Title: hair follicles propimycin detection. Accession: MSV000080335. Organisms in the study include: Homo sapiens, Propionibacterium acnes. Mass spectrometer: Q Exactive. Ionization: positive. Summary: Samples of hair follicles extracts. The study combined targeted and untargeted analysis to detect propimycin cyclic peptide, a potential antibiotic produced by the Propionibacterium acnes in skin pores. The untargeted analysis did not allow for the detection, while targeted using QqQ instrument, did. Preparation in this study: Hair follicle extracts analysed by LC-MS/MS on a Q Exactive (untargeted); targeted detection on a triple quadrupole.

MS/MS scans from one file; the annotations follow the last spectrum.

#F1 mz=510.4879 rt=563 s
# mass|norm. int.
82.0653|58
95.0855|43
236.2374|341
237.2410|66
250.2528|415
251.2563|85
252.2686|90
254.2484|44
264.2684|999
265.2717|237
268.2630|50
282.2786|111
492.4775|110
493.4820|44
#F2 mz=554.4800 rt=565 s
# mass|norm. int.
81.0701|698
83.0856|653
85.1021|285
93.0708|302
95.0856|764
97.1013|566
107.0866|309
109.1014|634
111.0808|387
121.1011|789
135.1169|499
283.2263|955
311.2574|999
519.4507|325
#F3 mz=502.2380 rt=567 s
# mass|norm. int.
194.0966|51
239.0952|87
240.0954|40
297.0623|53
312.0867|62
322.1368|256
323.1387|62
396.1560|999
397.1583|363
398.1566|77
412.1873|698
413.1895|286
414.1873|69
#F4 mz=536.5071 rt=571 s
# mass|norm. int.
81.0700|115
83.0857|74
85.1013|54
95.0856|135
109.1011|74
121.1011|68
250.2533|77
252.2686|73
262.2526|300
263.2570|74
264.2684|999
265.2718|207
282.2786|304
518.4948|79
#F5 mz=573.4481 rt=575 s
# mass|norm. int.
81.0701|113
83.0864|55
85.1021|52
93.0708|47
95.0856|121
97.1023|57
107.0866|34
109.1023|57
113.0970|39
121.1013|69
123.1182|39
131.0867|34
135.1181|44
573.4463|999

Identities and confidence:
F1 (510.4879): Main product ions: 282.2786 C18H36NO+, 264.2684 C18H34N+, 250.2528 C17H32N+, 236.2374 C16H30N+. Cer 32:1;O2, C32H63NO3, [M+H]+; ceramide by its class-specific fragments.
F2 (554.4800): The ion is C33H64NO5+.
F3 (502.2380): C24H39N3O3Si3, [M+H]+: Drometrizole trisiloxane or an isomer (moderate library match). Cc1cc(CC(C)C[Si](C)(O[Si](C)(C)C)O[Si](C)(C)C)c(O)c(-n2nc3ccccc3n2)c1
F4 (536.5071): [M+H]+ of Cer 34:2;O2, C34H65NO3.
F5 (573.4481): C34H62NaO5+; most likely C34H62O5 as [M+Na]+. No structure assigned. Class: Glycerolipids.
